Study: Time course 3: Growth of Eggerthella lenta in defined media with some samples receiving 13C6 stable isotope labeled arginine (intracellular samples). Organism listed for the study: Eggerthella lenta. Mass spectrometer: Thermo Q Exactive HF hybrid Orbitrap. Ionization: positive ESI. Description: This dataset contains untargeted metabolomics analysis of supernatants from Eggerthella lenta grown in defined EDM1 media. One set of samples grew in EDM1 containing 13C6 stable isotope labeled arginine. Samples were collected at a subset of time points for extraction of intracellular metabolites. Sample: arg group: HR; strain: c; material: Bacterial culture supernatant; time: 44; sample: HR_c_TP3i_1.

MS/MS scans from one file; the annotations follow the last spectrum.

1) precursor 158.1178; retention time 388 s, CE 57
50.0154:0.050
51.0232:0.137 C4H3+
53.0389:0.664 C4H5+
55.0182:0.035
77.0387:0.190 C6H5+ loss of C2H11NO2
79.9801:0.025
81.0336:0.070 C5H5O+ loss of C3H11NO
95.0492:1.000 C6H7O+ loss of C2H9NO
96.0526:0.024
105.0448:0.375
112.1122:0.030
141.0006:0.367
2) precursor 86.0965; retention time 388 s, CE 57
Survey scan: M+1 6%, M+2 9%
53.0025:0.045
56.0498:0.076 C3H6N+ loss of C2H6
57.0575:0.123
58.0654:0.121 C3H8N+ loss of C2H4
58.9509:0.049
69.0335:0.113
69.0701:0.324 C5H9+ loss of NH3
86.0966:1.000 precursor
3) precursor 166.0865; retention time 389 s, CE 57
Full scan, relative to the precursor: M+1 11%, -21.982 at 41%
53.0389:0.041 C4H5+
79.0542:0.044 C6H7+ (piece *c1ccccc1)
91.0543:0.063 C7H7+ benzyl/tropylium
93.0700:0.036 C7H9+ (piece *Cc1ccccc1)
95.0492:0.042 C6H7O+ loss of C3H5NO
103.0544:0.342 C8H7+ loss of CH5NO2
120.0810:1.000 C8H10N+ phenylalanine immonium
124.0872:0.046
131.0492:0.022
166.0860:0.022 precursor
4) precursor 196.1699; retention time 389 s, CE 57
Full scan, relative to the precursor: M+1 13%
53.0389:0.007 C4H5+
55.0180:0.013 C3H3O+
55.0545:0.068 C4H7+
56.0497:0.013 C3H6N+
57.0702:0.008 C4H9+
65.0388:0.006 C5H5+
67.0544:0.072 C5H7+
69.0701:0.027 C5H9+
70.0653:0.018 C4H8N+
79.0543:0.030 C6H7+
81.0700:0.058 C6H9+
83.0854:0.014 C6H11+
84.0445:0.044 C4H6NO+
84.0809:0.016 C5H10N+
91.0547:0.014 C7H7+
93.0701:0.016 C7H9+
95.0856:0.046 C7H11+
97.0647:0.008 C6H9O+ loss of C6H13N
98.0602:0.006 C5H8NO+ loss of C7H14
98.0965:0.007 C6H12N+ loss of C6H10O
105.0700:0.008 C8H9+ loss of C4H13NO
109.1013:0.007 C8H13+ loss of C4H9NO
119.0856:0.011 C9H11+ loss of C3H11NO
149.1319:0.007 C11H17+ loss of CH5NO
178.1594:0.007 C12H20N+ loss of H2O
196.1699:1.000 precursor
5) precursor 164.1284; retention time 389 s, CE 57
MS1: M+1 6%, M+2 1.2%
56.0498:0.010 C3H6N+
58.0654:0.188 C3H8N+
74.0601:0.005
76.0758:0.006
88.0758:0.079 C4H10NO+ loss of C3H8O2
102.0915:0.169 C5H12NO+ loss of C2H6O2
118.0866:0.007
120.1021:0.197 C5H14NO2+ loss of C2H4O
164.1284:1.000 precursor
6) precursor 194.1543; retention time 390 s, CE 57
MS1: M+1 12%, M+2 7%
53.0390:0.007 C4H5+
55.0180:0.014 C3H3O+
55.0544:0.017 C4H7+
56.0497:0.009 C3H6N+
67.0544:0.041 C5H7+
69.0700:0.006 C5H9+
70.0653:0.042 C4H8N+
79.0545:0.028 C6H7+
81.0701:0.032 C6H9+
84.0444:0.018 C4H6NO+
84.0809:0.016 C5H10N+
91.0544:0.015 C7H7+
93.0701:0.019 C7H9+
95.0491:0.008 C6H7O+ loss of C6H13N
95.0858:0.014 C7H11+ loss of C5H9NO
96.0806:0.006 C6H10N+ loss of C6H10O
98.0602:0.022 C5H8NO+ loss of C7H12
98.0964:0.006 C6H12N+ loss of C6H8O
105.0701:0.005 C8H9+ loss of C4H11NO
107.0492:0.006 C7H7O+ loss of C5H13N
107.0855:0.007 C8H11+ loss of C4H9NO
135.0440:0.005
138.0915:0.007 C8H12NO+ loss of C4H8
176.1435:0.006 C12H18N+ loss of H2O
188.9243:0.018
194.1542:1.000 precursor
7) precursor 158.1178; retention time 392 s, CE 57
50.0154:0.060
51.0232:0.129 C4H3+
53.0389:0.691 C4H5+
55.0182:0.038
77.0387:0.185 C6H5+ loss of C2H11NO2
79.9802:0.026
81.0336:0.081 C5H5O+ loss of C3H11NO
95.0492:1.000 C6H7O+ loss of C2H9NO
96.0525:0.024
105.0449:0.368
112.1120:0.028
141.0006:0.434
8) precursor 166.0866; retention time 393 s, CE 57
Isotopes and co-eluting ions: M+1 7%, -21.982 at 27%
53.0389:0.035 C4H5+
79.0543:0.030 C6H7+ loss of C3H5NO2
91.0545:0.049 C7H7+ loss of C2H5NO2
93.0700:0.030 C7H9+ loss of C2H3NO2
95.0492:0.040 C6H7O+ loss of C3H5NO
103.0544:0.280 C8H7+ loss of CH5NO2
120.0810:1.000 C8H10N+ loss of CH2O2
124.0873:0.030
131.0494:0.028
166.0850:0.031 precursor
9) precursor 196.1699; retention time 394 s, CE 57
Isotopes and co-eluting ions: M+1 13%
55.0182:0.008
55.0545:0.054 C4H7+
56.0498:0.009
57.0703:0.005 C4H9+
65.0387:0.006 C5H5+
67.0544:0.066 C5H7+
69.0701:0.025 C5H9+
70.0653:0.014 C4H8N+
79.0543:0.022 C6H7+
81.0700:0.050 C6H9+
83.0856:0.013 C6H11+
84.0446:0.035 C4H6NO+
84.0808:0.011
91.0543:0.012 C7H7+
93.0700:0.015 C7H9+
95.0857:0.044 C7H11+
97.0648:0.006 C6H9O+ loss of C6H13N
98.0597:0.005 C5H8NO+ loss of C7H14
107.0854:0.007 C8H11+ loss of C4H11NO
119.0856:0.006 C9H11+ loss of C3H11NO
149.1331:0.007
161.1324:0.007
178.1587:0.009
196.1699:1.000 precursor
10) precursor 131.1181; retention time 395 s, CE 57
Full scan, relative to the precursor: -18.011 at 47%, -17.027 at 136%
69.0700:0.188 C5H9+ loss of CH6N2O
71.9423:0.049
75.0170:0.042
86.0966:1.000 C5H12N+ loss of CH3NO
89.9066:0.059
90.9032:0.271
108.9136:0.059
114.0916:0.075 C6H12NO+ loss of NH3
126.9246:0.073
11) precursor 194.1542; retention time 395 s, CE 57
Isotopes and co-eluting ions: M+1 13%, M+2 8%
55.0181:0.009 C3H3O+
55.0546:0.016 C4H7+
56.0498:0.012 C3H6N+
67.0544:0.036 C5H7+
69.0699:0.005 C5H9+
70.0653:0.040 C4H8N+
79.0543:0.026 C6H7+
81.0699:0.029 C6H9+
84.0446:0.017 C4H6NO+
84.0808:0.017 C5H10N+
91.0543:0.018 C7H7+
93.0700:0.018 C7H9+
95.0491:0.010 C6H7O+ loss of C6H13N
95.0857:0.015 C7H11+ loss of C5H9NO
96.0809:0.007 C6H10N+ loss of C6H10O
98.0602:0.025 C5H8NO+ loss of C7H12
105.0697:0.007 C8H9+ loss of C4H11NO
135.0443:0.007
188.9245:0.009
194.1542:1.000 precursor
12) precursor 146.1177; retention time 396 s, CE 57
58.0654:0.238 C3H8N+ loss of C4H8O2
64.9275:0.387
86.0965:1.000 C5H12N+ loss of C2H4O2
100.0218:0.276
100.1123:0.206 C6H14N+ loss of CH2O2
110.1374:0.166
118.0657:0.237
123.9650:0.283

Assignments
1 (158.1178): The ion is C8H16NO2+.
2 (86.0965): The ion is C5H12N+.
3 (166.0865): C9H11NO2, seen as [M+H]+. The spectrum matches Phenylalanine, NC(Cc1ccccc1)C(=O)O (MSI level 2). (Organic acids and derivatives / Carboxylic acids and derivatives)
4 (196.1699): Likely formula C12H21NO ([M+H]+, ion C12H22NO+).
Possible structures for C12H21NO [M+H]+ (probability): 5-[(E)-oct-1-enyl]pyrrolidin-2-one, CCCCCCC=CC1CCC(=O)N1: 0.16; something else: 0.84
5 (164.1284): The ion is C7H18NO3+. Class: Organonitrogen compounds. Estimated probability 1.00.
6 (194.1543): Likely formula C12H19NO ([M+H]+, ion C12H20NO+).
Possible structures for C12H19NO [M+H]+ (probability): 1-azatricyclo[7.3.1.05,13]tridecan-2-one, O=C1CCC2CCCC3CCCN1C32: 0.15; 4-methyl-9-azatricyclo[7.3.0.03,5]dodecan-8-one, CC1C2CCC(=O)N3CCCC3CC12: 0.06; C=CCC1CCCC(=O)N2CCCC12: 0.05; something else: 0.74
7 (158.1178): The ion is C8H16NO2+.
8 (166.0866): [M+H]+ of Phenylalanine (C9H11NO2); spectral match. NC(Cc1ccccc1)C(=O)O. Belongs to Carboxylic acids and derivatives.
9 (196.1699): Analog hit: N-Octyl-2-pyrrolidone | CCCCCCCCN1CCCC1=O | [M+H]+ | delta -2.0157 | -H2. Formula C12H21NO, [M+H]+. Suggests two fewer hydrogens (one more ring or double bond). The scaffold is a hypothesis.
10 (131.1181): Likely formula C6H14N2O ([M+H]+, ion C6H15N2O+). Class: Carboxylic acids and derivatives. Estimated probability 0.98.
Possible structures for C6H14N2O [M+H]+ (probability): isoleucinamide, CCC(C)C(N)C(N)=O: 0.07; N-(5-aminopentyl)formamide, NCCCCCNC=O: 0.04; CC(C)CC(N)C(N)=O: 0.04; something else: 0.85
11 (194.1542): Likely formula C12H19NO ([M+H]+, ion C12H20NO+).
Possible structures for C12H19NO [M+H]+ (probability): 1-azatricyclo[7.3.1.05,13]tridecan-2-one, O=C1CCC2CCCC3CCCN1C32: 0.15; 4-methyl-9-azatricyclo[7.3.0.03,5]dodecan-8-one, CC1C2CCC(=O)N3CCCC3CC12: 0.06; C=CCC1CCCC(=O)N2CCCC12: 0.05; something else: 0.74
12 (146.1177): The ion is C7H16NO2+. Class: Carboxylic acids and derivatives.
